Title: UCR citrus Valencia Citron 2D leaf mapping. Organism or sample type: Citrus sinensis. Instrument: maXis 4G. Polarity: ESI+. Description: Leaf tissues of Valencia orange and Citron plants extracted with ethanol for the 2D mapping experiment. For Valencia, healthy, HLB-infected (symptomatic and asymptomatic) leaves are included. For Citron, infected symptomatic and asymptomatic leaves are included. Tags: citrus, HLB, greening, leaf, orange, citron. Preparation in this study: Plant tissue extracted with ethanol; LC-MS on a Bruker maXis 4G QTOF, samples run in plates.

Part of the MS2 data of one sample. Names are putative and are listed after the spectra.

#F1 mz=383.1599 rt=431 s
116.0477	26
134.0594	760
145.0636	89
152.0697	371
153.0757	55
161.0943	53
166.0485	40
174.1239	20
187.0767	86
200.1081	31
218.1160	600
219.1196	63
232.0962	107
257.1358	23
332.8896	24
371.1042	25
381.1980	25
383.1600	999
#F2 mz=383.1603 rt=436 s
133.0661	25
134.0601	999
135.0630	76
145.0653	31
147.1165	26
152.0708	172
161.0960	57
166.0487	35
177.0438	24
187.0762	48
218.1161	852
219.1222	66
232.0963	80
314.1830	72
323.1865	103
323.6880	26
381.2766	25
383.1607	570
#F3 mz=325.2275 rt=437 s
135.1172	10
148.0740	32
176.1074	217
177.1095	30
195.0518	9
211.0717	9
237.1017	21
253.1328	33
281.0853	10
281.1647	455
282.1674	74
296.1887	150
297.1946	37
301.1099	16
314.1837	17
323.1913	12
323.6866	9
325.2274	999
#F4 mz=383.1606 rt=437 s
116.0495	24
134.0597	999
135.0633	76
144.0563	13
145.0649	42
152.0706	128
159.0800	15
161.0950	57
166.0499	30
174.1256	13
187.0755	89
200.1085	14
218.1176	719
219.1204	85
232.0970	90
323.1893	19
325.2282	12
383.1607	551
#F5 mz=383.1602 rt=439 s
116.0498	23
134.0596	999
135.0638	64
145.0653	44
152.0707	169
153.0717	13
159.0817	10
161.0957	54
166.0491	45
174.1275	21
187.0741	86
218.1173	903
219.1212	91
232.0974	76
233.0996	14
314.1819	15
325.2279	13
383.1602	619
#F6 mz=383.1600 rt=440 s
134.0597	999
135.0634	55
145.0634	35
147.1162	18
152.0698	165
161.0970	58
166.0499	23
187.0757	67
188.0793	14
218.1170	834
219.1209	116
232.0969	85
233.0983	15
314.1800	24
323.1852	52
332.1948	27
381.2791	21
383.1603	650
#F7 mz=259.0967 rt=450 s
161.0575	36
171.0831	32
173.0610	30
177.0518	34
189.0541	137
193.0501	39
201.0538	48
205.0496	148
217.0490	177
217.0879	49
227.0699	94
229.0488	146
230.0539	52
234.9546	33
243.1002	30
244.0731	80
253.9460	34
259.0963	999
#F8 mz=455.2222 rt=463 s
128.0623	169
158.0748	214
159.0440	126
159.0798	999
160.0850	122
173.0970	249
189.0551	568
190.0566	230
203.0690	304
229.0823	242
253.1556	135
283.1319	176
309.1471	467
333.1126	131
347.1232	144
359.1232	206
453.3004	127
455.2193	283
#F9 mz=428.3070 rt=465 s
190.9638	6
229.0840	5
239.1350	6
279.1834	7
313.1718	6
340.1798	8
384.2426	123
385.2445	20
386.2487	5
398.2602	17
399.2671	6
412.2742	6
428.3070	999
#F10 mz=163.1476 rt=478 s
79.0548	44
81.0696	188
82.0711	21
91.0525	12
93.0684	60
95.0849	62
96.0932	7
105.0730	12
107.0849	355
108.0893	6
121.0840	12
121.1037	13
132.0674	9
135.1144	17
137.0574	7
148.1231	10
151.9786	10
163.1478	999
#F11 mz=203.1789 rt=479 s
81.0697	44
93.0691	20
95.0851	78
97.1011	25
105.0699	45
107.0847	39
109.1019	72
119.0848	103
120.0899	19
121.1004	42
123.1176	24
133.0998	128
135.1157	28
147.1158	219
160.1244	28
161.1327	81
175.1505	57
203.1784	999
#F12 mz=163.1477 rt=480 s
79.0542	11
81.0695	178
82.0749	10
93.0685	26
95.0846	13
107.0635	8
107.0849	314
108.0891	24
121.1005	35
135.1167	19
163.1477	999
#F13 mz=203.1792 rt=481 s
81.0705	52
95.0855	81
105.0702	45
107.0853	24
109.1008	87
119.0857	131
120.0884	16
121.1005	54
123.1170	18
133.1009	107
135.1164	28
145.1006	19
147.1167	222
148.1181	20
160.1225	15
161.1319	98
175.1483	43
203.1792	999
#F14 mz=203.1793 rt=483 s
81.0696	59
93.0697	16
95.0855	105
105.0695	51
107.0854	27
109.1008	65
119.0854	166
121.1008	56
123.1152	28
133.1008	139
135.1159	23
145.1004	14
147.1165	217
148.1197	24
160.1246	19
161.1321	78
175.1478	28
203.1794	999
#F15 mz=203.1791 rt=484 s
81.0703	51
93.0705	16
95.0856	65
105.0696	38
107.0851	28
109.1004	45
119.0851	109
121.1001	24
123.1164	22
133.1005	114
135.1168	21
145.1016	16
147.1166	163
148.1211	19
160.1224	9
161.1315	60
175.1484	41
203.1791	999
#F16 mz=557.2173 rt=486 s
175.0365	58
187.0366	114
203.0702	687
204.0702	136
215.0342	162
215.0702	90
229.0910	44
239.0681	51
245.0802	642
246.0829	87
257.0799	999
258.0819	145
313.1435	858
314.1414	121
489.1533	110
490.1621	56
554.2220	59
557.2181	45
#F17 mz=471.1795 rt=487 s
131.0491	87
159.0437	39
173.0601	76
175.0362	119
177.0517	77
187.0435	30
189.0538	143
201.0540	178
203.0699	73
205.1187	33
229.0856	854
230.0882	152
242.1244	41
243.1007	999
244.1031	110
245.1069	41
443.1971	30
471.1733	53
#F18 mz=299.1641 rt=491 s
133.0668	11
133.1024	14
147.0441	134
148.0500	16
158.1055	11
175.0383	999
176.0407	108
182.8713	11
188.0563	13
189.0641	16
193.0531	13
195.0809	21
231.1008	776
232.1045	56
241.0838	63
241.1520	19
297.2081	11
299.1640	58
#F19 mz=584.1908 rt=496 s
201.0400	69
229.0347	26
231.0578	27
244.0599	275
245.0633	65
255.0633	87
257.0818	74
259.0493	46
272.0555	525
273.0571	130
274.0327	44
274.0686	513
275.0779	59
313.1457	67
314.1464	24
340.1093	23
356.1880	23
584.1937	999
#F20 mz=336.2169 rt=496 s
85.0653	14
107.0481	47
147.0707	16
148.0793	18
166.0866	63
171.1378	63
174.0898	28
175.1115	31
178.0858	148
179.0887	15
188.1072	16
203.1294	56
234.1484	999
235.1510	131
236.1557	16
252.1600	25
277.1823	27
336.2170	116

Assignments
F1 (383.1599): C21H23N2O5+; most likely C21H22N2O5 as [M+H]+. No structure assigned. (p = 0.92).
Peaks:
- 134.0594 = C8H8NO+
- 145.0636 = C10H9O+
- 152.0697 = C8H10NO2+
- 166.0485 = C8H8NO3+
- 218.1160 = C13H16NO2+
- 232.0962 = C13H14NO3+
- 383.1600 = precursor
F2 (383.1603): C21H23N2O5+; most likely C21H22N2O5 as [M+H]+. No structure assigned. (p = 0.93).
Peaks:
- 134.0601 = C8H8NO+
- 152.0708 = C8H10NO2+
- 161.0960 = C11H13O+
- 218.1161 = C13H16NO2+
- 232.0963 = C13H14NO3+
- 383.1607 = precursor
F3 (325.2275): Ion formula C21H29N2O+; adduct and structure open. Likely class: Benzene and substituted derivatives.
Peaks:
- 176.1074 = C11H14NO+
- 253.1328 = C16H17N2O+
- 281.1647 = C18H21N2O+
- 296.1887 = C19H24N2O+•
- 325.2274 = precursor
F4 (383.1606): C21H23N2O5+; most likely C21H22N2O5 as [M+H]+. No structure assigned. (p = 0.95).
Peaks:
- 134.0597 = C8H8NO+
- 145.0649 = C10H9O+
- 152.0706 = C8H10NO2+
- 161.0950 = C11H13O+
- 187.0755 = C12H11O2+
- 218.1176 = C13H16NO2+
- 232.0970 = C13H14NO3+
- 383.1607 = precursor
F5 (383.1602): C21H23N2O5+; most likely C21H22N2O5 as [M+H]+. No structure assigned.
Peaks:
- 134.0596 = C8H8NO+
- 145.0653 = C10H9O+
- 152.0707 = C8H10NO2+
- 161.0957 = C11H13O+
- 166.0491 = C8H8NO3+
- 187.0741 = C12H11O2+
- 218.1173 = C13H16NO2+
- 232.0974 = C13H14NO3+
- 383.1602 = precursor
F6 (383.1600): C21H23N2O5+; most likely C21H22N2O5 as [M+H]+. No structure assigned.
Peaks:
- 134.0597 = C8H8NO+
- 152.0698 = C8H10NO2+
- 187.0757 = C12H11O2+
- 218.1170 = C13H16NO2+
- 232.0969 = C13H14NO3+
- 383.1603 = precursor
F7 (259.0967): Ion formula C15H15O4+; adduct and structure open. Possibly formed in the source.
Peaks:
- 189.0541 = C11H9O3+
- 193.0501 = C10H9O4+
- 201.0538 = C12H9O3+
- 205.0496 = C11H9O4+
- 217.0490 = C12H9O4+
- 227.0699 = C14H11O3+
- 229.0488 = C13H9O4+
- 244.0731 = C14H12O4+•
- 259.0963 = precursor
F8 (455.2222): Ion C20H32FN6O3S+; neutral C20H31FN6O3S, RDBE 8; structure open.
Peaks:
- 128.0623 = C5H7FN3+
- 158.0748 = C6H12N3S+
- 159.0798 = C11H11O+
- 173.0970 = C9H14FO2+
- 253.1556 = C11H18FN6+
- 333.1126 = C11H18FN6O3S+
- 347.1232 = C18H20FN2O2S+
- 455.2193 = precursor
F9 (428.3070): Ion formula C29H38N3+; adduct and structure open.
Candidates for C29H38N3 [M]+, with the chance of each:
- CCNc1ccc(C(=C2C=CC(=[N+](CC)CC)C=C2)c2ccc(N(CC)CC)cc2)cc1: 0.07
- CCN(CC)c1ccc(C(=C2C=CC(=[N+](C)C)C=C2)c2ccc(N(CC)CC)cc2)cc1: 0.06
- something else: 0.87
Peaks:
- 279.1834 = C19H23N2+
- 384.2426 = C26H30N3+
- 398.2602 = C27H32N3+
- 412.2742 = C28H34N3+
- 428.3070 = precursor
F10 (163.1476): Ion formula C12H19+; adduct and structure open.
Peaks:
- 79.0548 = C6H7+
- 81.0696 = C6H9+
- 95.0849 = C7H11+
- 107.0849 = C8H11+
- 163.1478 = precursor
F11 (203.1789): Ion formula C15H23+; adduct and structure open.
Peaks:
- 81.0697 = C6H9+
- 93.0691 = C7H9+
- 95.0851 = C7H11+
- 97.1011 = C7H13+
- 105.0699 = C8H9+
- 107.0847 = C8H11+
- 119.0848 = C9H11+
- 121.1004 = C9H13+
- 133.0998 = C10H13+
- 135.1157 = C10H15+
- 147.1158 = C11H15+
- 160.1244 = C12H16+•
- 161.1327 = C12H17+
- 203.1784 = precursor
F12 (163.1477): Ion formula C12H19+; adduct and structure open.
Peaks:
- 81.0695 = C6H9+
- 95.0846 = C7H11+
- 107.0849 = C8H11+
- 121.1005 = C9H13+
- 135.1167 = C10H15+
- 163.1477 = precursor
F13 (203.1792): Ion formula C15H23+; adduct and structure open. (p = 1.00).
Peaks:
- 81.0705 = C6H9+
- 95.0855 = C7H11+
- 105.0702 = C8H9+
- 107.0853 = C8H11+
- 109.1008 = C8H13+
- 119.0857 = C9H11+
- 121.1005 = C9H13+
- 123.1170 = C9H15+
- 133.1009 = C10H13+
- 135.1164 = C10H15+
- 145.1006 = C11H13+
- 147.1167 = C11H15+
- 161.1319 = C12H17+
- 175.1483 = C13H19+
- 203.1792 = precursor
F14 (203.1793): Ion formula C15H23+; adduct and structure open. (p = 1.00).
Peaks:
- 81.0696 = C6H9+
- 93.0697 = C7H9+
- 95.0855 = C7H11+
- 105.0695 = C8H9+
- 107.0854 = C8H11+
- 109.1008 = C8H13+
- 119.0854 = C9H11+
- 121.1008 = C9H13+
- 133.1008 = C10H13+
- 135.1159 = C10H15+
- 145.1004 = C11H13+
- 147.1165 = C11H15+
- 161.1321 = C12H17+
- 175.1478 = C13H19+
- 203.1794 = precursor
F15 (203.1791): Ion formula C15H23+; adduct and structure open. (p = 1.00).
Peaks:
- 81.0703 = C6H9+
- 93.0705 = C7H9+
- 95.0856 = C7H11+
- 105.0696 = C8H9+
- 107.0851 = C8H11+
- 109.1004 = C8H13+
- 119.0851 = C9H11+
- 121.1001 = C9H13+
- 123.1164 = C9H15+
- 133.1005 = C10H13+
- 135.1168 = C10H15+
- 145.1016 = C11H13+
- 147.1166 = C11H15+
- 161.1315 = C12H17+
- 175.1484 = C13H19+
- 203.1791 = precursor
F16 (557.2173): C33H33O8+; most likely C33H32O8 as [M+H]+. No structure assigned. Likely class: Coumarins and derivatives. (p = 0.96).
Candidates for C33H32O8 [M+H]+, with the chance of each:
- C=CC(C)(C)c1c2c(c(OC3c4c(ccc5ccc(=O)oc45)OC(C)(C)C3O)c3ccc(=O)oc13)C=CC(C)(C)O2: 0.19
- something else: 0.81
Peaks:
- 203.0702 = C12H11O3+
- 215.0342 = C12H7O4+
- 215.0702 = C13H11O3+
- 229.0910 = C7H17O8+
- 245.0802 = C14H13O4+
- 257.0799 = C15H13O4+
- 313.1435 = C19H21O4+
- 489.1533 = C28H25O8+
- 557.2181 = precursor
F17 (471.1795): Ion formula C29H27O6+; adduct and structure open. (p = 0.95).
Peaks:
- 131.0491 = C9H7O+
- 173.0601 = C11H9O2+
- 189.0538 = C11H9O3+
- 201.0540 = C12H9O3+
- 203.0699 = C12H11O3+
- 229.0856 = C14H13O3+
- 243.1007 = C15H15O3+
- 471.1733 = precursor
F18 (299.1641): C19H23O3+; most likely C19H22O3 as [M+H]+. No structure assigned. Likely class: Coumarins and derivatives. (p = 0.97).
Candidates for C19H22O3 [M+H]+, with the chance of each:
- 8-(3',3'-dimethylallyl)-7-(3',3'-dimethylallyloxy)coumarin, CC(C)=CCOc1ccc2ccc(=O)oc2c1CC=C(C)C: 0.31
- 7-(3-methylbut-2-enoxy)-6-(3-methylbut-2-enyl)chromen-2-one, CC(C)=CCOc1cc2oc(=O)ccc2cc1CC=C(C)C: 0.04
- something else: 0.65
Peaks:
- 147.0441 = C9H7O2+
- 175.0383 = C10H7O3+
- 231.1008 = C14H15O3+
- 241.0838 = C15H13O3+
- 299.1640 = precursor
F19 (584.1908): Ion formula C33H30NO9+; adduct and structure open.
Peaks:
- 229.0347 = C9H9O7+
- 244.0599 = C13H10NO4+
- 255.0633 = C15H11O4+
- 257.0818 = C18H11NO+•
- 272.0555 = C14H10NO5+
- 274.0327 = C13H8NO6+
- 274.0686 = C14H12NO5+
- 275.0779 = C14H13NO5+•
- 313.1457 = C22H19NO+•
- 340.1093 = C26H14N+
- 584.1937 = precursor
F20 (336.2169): C19H30NO4+; most likely C19H29NO4 as [M+H]+. No structure assigned. Likely class: Phenol ethers. (p = 0.93).
Peaks:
- 107.0481 = C7H7O+
- 166.0866 = C9H12NO2+
- 171.1378 = C10H19O2+
- 178.0858 = C10H12NO2+
- 234.1484 = C14H20NO2+
- 336.2170 = precursor
